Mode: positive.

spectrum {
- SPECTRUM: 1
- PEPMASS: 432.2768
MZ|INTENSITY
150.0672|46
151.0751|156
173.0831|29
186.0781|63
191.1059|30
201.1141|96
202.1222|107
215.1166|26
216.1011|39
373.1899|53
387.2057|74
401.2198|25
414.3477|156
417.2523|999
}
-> Unknown. RT 540 s.

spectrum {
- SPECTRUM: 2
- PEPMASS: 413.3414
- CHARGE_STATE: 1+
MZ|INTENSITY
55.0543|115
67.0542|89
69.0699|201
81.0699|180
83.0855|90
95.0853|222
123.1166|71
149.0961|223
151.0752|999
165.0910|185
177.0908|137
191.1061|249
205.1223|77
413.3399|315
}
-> Fragments: 191.1061 C12H15O2+, 151.0752 C9H11O2+, 149.0961 C10H13O+, 95.0853 C7H11+. The ion is C28H45O2+. Class: Prenol lipids. Confidence 0.99. RT 533 s.
Candidates for C28H44O2 [M+H]+, with the chance of each: CC(C)=CCCC(C)CCCC(C)=CCCC1(C)CCc2cc(O)c(C)c(C)c2O1, p=27%; CC(=CCCC1(C)CCc2c(C)c(O)cc(C)c2O1)CCC=C(C)CCCC(C)C, p=13%; something else, p=60%

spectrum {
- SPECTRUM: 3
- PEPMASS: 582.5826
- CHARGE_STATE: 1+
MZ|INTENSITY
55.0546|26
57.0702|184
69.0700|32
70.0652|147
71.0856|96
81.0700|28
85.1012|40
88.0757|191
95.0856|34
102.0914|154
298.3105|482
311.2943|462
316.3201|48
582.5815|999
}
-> Fragment formulas: 311.2943 C20H39O2+, 298.3105 C19H40NO+. The ion is C37H76NO3+. Confidence 0.98. RT 515 s.

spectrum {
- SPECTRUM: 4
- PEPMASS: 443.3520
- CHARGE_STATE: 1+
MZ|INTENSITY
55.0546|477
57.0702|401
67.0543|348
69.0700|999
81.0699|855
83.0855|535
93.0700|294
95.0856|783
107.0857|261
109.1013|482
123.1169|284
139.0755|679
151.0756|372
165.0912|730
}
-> Fragment formulas: 165.0912 C10H13O2+, 95.0856 C7H11+, 81.0699 C6H9+, 69.0700 C5H9+. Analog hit: ergocalciferol | C=C1CCC(O)CC1=CC=C1CCCC2(C)C1CCC2C(C)C=CC(C)C(C)C | [M+H]+ | delta +46.0055 | +CH2O2. Ion C29H47O3+, neutral C29H46O3. Treat the relationship as a lead only. RT 498 s.

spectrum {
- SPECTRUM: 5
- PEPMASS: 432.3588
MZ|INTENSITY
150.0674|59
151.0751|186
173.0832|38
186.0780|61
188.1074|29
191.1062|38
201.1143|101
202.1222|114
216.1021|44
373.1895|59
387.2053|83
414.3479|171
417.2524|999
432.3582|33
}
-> No annotation. RT 539 s.

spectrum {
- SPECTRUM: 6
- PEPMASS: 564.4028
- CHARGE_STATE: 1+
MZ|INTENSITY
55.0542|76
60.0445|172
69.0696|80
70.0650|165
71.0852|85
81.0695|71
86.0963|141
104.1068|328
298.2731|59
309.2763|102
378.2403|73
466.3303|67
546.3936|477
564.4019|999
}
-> Main product ions: 546.3936 C36H52NO3+, 104.1068 C5H14NO+. The ion is C36H54NO4+. Confidence 0.92. RT 534 s.

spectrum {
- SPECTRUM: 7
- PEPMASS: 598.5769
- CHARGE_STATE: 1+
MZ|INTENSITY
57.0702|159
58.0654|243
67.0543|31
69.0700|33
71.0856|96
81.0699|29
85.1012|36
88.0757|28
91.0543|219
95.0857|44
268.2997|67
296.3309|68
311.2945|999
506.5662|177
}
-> Main product ions: 506.5662 C35H72N+, 311.2945 C20H39O2+, 91.0543 C7H7+. The ion is C37H76NO4+. Confidence 0.94. RT 520 s.

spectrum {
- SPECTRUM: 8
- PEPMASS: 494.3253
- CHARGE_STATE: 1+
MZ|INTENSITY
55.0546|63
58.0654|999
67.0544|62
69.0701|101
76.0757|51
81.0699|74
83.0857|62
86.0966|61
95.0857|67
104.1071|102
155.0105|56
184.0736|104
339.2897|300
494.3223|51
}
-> Fragments: 339.2897 C21H39O3+, 184.0736 C5H15NO4P+, 58.0654 C3H8N+. Likely formula C24H48NO7P ([M+H]+, ion C24H49NO7P+). Class: Glycerophospholipids. Confidence 0.95. RT 476 s.
Candidates for C24H48NO7P [M+H]+, with the chance of each: CCCCCCCCC=CCCCCCCCC(=O)OCC(O)COP(=O)(O)OCCNC (in silico), p=21%; something else, p=79%

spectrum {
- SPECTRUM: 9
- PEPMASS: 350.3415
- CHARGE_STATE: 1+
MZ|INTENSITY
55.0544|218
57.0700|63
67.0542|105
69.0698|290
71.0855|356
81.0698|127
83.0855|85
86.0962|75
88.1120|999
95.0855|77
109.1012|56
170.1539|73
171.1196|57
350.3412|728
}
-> Main product ions: 88.1120 C5H14N+, 71.0855 C5H11+, 69.0698 C5H9+, 55.0544 C4H7+. [M+H]+ of *NCCCCC with * = one 18:2 acyl chain, C23H43NO; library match, given at the level the spectrum supports. RT 535 s.

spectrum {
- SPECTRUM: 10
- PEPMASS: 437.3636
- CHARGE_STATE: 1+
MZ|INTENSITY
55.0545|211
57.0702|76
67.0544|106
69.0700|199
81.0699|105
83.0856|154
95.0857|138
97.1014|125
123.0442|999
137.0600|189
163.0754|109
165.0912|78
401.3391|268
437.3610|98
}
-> Fragments: 123.0442 C7H7O2+, 55.0545 C4H7+. Likely formula C27H48O4 ([M+H]+, ion C27H49O4+). Class: Fatty Acyls. Confidence 0.95. RT 479 s.
Candidates for C27H48O4 [M+H]+, with the chance of each: CCCCCCC(O)C(O)CCCCCCCCCCCCCc1cc(O)cc(O)c1 (in silico), p=5%; OCCCCCCCCCCCCCCCCCCCC(O)Cc1cc(O)cc(O)c1 (in silico), p=5%; CCCCCCCCC(O)C(O)CCCCCCCCCCCc1cc(O)cc(O)c1 (in silico), p=4%; something else, p=86%

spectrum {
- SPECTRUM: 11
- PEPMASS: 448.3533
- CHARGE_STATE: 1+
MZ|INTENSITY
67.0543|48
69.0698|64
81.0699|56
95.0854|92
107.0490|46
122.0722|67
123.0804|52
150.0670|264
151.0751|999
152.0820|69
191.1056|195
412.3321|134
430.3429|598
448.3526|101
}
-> Fragment formulas: 430.3429 C26H44N3O2+, 151.0751 C9H11O2+. Level 4: C26H45N3O3 | [M+H]+. RT 529 s.

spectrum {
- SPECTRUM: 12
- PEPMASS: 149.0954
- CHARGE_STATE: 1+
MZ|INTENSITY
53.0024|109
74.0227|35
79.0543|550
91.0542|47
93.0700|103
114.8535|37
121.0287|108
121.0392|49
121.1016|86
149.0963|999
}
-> Assigned ions: 79.0543 C6H7+, 53.0024 C3HO+. The ion is C10H13O+. Possibly formed in the source. Confidence 0.92. RT 492 s.

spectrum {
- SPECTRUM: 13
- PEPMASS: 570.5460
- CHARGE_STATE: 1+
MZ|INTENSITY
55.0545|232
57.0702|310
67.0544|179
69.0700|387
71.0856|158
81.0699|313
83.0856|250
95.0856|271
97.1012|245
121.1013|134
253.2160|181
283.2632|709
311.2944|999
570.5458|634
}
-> Fragments: 311.2944 C20H39O2+, 283.2632 C18H35O2+, 81.0699 C6H9+, 69.0700 C5H9+. Likely formula C35H68O4 ([M+NH4]+, ion C35H72NO4+). Confidence 0.87. RT 507 s.

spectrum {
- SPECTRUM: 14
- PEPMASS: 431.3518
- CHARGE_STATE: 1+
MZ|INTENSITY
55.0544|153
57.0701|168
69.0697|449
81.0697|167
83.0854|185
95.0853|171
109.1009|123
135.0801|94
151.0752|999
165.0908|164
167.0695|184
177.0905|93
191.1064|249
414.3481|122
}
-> Peaks explained: 191.1064 C12H15O2+, 167.0695 C9H11O3+, 151.0752 C9H11O2+, 95.0853 C7H11+, 83.0854 C6H11+, 69.0697 C5H9+. The ion is C28H47O3+. Class: Prenol lipids. Confidence 1.00. RT 533 s.

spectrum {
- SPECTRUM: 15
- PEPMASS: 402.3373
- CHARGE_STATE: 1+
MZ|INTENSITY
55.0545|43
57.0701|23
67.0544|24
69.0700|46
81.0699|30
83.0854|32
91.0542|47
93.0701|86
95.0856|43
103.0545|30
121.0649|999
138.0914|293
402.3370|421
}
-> Peaks explained: 138.0914 C8H12NO+, 121.0649 C8H9O+. Likely formula C26H43NO2 ([M+H]+, ion C26H44NO2+). Class: Phenols. Confidence 0.93. RT 515 s.

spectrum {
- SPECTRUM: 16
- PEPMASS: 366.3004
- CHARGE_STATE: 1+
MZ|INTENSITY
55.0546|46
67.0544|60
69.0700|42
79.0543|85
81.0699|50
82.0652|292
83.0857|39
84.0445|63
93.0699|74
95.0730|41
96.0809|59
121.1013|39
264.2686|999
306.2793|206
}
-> Fragment formulas: 306.2793 C20H36NO+, 264.2686 C18H34N+, 82.0652 C5H8N+, 79.0543 C6H7+. The ion is C22H40NO3+. Confidence 0.99. RT 493 s.

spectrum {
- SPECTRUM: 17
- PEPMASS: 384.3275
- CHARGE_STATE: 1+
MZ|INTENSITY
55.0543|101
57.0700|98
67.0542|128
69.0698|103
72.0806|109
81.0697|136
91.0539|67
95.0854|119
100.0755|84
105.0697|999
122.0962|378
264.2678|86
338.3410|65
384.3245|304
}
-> Main product ions: 122.0962 C8H12N+, 105.0697 C8H9+. Likely formula C26H41NO ([M+H]+, ion C26H42NO+). Class: Fatty Acyls. Confidence 0.70. RT 528 s.

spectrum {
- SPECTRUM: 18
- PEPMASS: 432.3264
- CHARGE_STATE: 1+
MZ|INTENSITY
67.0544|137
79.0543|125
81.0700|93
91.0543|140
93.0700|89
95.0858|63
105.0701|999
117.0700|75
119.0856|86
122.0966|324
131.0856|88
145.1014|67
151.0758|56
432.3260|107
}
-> Main product ions: 122.0966 C8H12N+, 105.0701 C8H9+, 91.0543 C7H7+, 67.0544 C5H7+. Likely formula C30H41NO ([M+H]+, ion C30H42NO+). Confidence 0.76. RT 521 s.

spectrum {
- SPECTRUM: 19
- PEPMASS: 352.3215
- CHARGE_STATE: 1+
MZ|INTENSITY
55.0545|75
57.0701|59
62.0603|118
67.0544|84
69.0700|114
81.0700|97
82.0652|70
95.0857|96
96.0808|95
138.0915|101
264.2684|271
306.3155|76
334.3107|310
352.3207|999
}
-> Assigned ions: 334.3107 C22H40NO+, 264.2684 C18H34N+, 138.0915 C8H12NO+, 81.0700 C6H9+, 69.0700 C5H9+, 62.0603 C2H8NO+. The ion is C22H42NO2+. Confidence 0.99. RT 504 s.

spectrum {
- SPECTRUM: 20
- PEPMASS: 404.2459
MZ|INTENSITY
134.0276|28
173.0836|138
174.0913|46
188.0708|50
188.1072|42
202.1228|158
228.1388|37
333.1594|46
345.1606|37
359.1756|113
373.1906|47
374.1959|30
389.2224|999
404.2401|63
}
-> Unassigned. RT 472 s.

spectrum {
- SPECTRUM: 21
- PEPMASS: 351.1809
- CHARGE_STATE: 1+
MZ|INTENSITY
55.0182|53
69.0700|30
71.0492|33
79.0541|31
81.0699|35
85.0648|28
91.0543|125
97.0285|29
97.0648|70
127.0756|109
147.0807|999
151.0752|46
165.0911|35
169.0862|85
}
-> Assigned ions: 147.0807 C10H11O+, 91.0543 C7H7+. The ion is C19H27O6+. Confidence 0.99. RT 486 s.

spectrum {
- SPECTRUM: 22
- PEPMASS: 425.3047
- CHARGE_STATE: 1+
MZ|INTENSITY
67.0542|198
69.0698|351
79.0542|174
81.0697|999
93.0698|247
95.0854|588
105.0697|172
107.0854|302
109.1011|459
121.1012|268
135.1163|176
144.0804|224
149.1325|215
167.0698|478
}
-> Assigned ions: 167.0698 C9H11O3+, 109.1011 C8H13+, 107.0854 C8H11+, 95.0854 C7H11+, 81.0697 C6H9+, 69.0698 C5H9+. Likely formula C28H40O3 ([M+H]+, ion C28H41O3+). Class: Prenol lipids. Confidence 0.91. RT 545 s.
Candidates for C28H40O3 [M+H]+, with the chance of each: COC1=CC(=O)C(C)=C(CC=C(C)CCC=C(C)CCC=C(C)CCC=C(C)C)C1=O, p=45%; COC1=CC(=O)C(CC=C(C)CCC=C(C)CCC=C(C)CCC=C(C)C)=C(C)C1=O (in silico), p=3%; something else, p=52%

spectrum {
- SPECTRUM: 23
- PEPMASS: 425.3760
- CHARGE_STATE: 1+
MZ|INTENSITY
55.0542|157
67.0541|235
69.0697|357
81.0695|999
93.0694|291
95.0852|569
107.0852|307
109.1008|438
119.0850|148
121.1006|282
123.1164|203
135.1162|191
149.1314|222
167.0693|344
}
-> Assigned ions: 109.1008 C8H13+, 95.0852 C7H11+, 81.0695 C6H9+. The ion is C30H49O+. Confidence 1.00. RT 553 s.

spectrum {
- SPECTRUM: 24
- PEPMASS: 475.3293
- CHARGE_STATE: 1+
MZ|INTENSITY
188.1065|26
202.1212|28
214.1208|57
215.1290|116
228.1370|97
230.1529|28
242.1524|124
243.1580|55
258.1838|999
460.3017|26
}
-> Not annotated. RT 550 s.

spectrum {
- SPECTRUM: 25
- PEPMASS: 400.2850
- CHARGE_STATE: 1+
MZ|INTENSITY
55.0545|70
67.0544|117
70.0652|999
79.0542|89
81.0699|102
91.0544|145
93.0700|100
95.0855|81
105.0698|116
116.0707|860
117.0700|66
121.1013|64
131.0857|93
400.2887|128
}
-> Fragments: 116.0707 C5H10NO2+, 91.0544 C7H7+, 70.0652 C4H8N+. Likely formula C25H37NO3 ([M+H]+, ion C25H38NO3+). Class: Carboxylic acids and derivatives. Confidence 0.80. RT 475 s.

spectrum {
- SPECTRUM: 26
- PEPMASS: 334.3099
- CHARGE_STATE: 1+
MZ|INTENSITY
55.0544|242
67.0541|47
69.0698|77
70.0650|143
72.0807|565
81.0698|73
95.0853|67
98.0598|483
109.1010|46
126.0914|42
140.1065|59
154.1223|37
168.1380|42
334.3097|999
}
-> Assigned ions: 98.0598 C5H8NO+, 72.0807 C4H10N+, 70.0650 C4H8N+, 55.0544 C4H7+. The ion is C22H40NO+. Class: Pyrrolidines. Confidence 1.00. RT 528 s.

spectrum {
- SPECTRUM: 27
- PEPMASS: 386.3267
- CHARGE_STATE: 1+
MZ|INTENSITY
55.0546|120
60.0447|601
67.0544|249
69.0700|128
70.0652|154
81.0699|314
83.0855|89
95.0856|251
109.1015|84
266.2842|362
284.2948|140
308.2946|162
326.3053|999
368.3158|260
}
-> Assigned ions: 326.3053 C20H40NO2+, 266.2842 C18H36N+, 81.0699 C6H9+, 60.0447 C2H6NO+. The ion is C22H44NO4+. Class: Carboxylic acids and derivatives. Confidence 1.00. RT 509 s.

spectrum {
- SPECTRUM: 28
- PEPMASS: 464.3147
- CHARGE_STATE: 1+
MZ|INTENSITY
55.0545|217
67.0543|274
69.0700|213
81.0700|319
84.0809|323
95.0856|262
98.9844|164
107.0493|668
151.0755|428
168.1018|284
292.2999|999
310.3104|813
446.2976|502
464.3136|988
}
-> Assigned ions: 310.3104 C20H40NO+, 292.2999 C20H38N+, 151.0755 C9H11O2+, 107.0493 C7H7O+, 84.0809 C5H10N+, 81.0700 C6H9+. Lipid LPE O-18:2 (C23H46NO6P, [M+H]+); chains and positions are not fixed. Confidence 0.90. RT 463 s.

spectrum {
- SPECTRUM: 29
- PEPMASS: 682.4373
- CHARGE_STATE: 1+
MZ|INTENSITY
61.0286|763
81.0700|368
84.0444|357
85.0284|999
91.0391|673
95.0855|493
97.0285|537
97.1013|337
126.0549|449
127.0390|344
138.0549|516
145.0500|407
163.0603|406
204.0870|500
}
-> Fragment formulas: 97.0285 C5H5O2+, 91.0391 C3H7O3+, 85.0284 C4H5O2+, 61.0286 C2H5O2+. The ion is C33H64NO13+. Confidence 0.91. RT 466 s.

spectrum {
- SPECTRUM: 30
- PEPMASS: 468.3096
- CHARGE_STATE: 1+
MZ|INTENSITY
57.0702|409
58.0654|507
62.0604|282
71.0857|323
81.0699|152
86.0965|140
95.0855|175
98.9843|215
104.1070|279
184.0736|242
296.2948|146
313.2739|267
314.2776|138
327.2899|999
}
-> Peaks explained: 327.2899 C20H39O3+, 104.1070 C5H14NO+, 71.0857 C5H11+, 62.0604 C2H8NO+, 58.0654 C3H8N+, 57.0702 C4H9+. The ion is C22H47NO7P+. Class: Glycerophospholipids. Confidence 1.00. RT 465 s.

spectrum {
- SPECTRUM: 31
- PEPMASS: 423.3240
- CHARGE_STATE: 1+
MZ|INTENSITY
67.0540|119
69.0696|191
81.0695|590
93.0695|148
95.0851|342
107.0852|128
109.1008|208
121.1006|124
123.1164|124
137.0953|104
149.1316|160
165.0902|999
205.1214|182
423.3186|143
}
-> Assigned ions: 165.0902 C10H13O2+, 109.1008 C8H13+, 95.0851 C7H11+, 81.0695 C6H9+. The ion is C29H43O2+. Class: Prenol lipids. Confidence 1.00. RT 551 s.
Candidates, with the chance of each: Vatiquinone, CC(C)=CCCC(C)=CCCC(C)=CCCC(C)(O)CCC1=C(C)C(=O)C(C)=C(C)C1=O as [M+H-H2O]+, p=30%; CC(C)=CCCC(C)=CC=CC(C)=CCCC1(C)CCc2c(C)c(O)c(C)c(C)c2O1 as [M+H]+, p=10%; something else, p=60%

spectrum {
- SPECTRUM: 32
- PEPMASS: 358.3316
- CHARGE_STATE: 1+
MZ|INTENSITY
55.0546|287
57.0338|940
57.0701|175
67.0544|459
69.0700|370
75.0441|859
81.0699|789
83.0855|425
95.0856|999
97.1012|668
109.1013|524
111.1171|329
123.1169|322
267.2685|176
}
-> Assigned ions: 95.0856 C7H11+, 81.0699 C6H9+, 75.0441 C3H7O2+, 57.0338 C3H5O+. Likely formula C21H40O3 ([M+NH4]+, ion C21H44NO3+). Confidence 0.92. RT 484 s.

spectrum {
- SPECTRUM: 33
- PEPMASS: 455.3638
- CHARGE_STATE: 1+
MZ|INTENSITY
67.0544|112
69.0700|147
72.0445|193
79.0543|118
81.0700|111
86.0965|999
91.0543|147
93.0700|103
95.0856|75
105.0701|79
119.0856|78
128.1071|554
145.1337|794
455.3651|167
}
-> Fragment formulas: 145.1337 C7H17N2O+, 128.1071 C7H14NO+, 86.0965 C5H12N+, 69.0700 C5H9+. Level 3: related to *NCCCCC with * = one 22:6 acyl chain, with +C2H3NO (+57.0215 Da). Formula C29H46N2O2, [M+H]+. The formula is firmer than the structure. RT 473 s.

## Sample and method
Species: Mus musculus
Mass spectrometer: Q Exactive
Material: feces
Strain: C57BL/6J
Method: Q Exactive
Title: Hyperglycemic Gut Antibiotic Resilience
Tags: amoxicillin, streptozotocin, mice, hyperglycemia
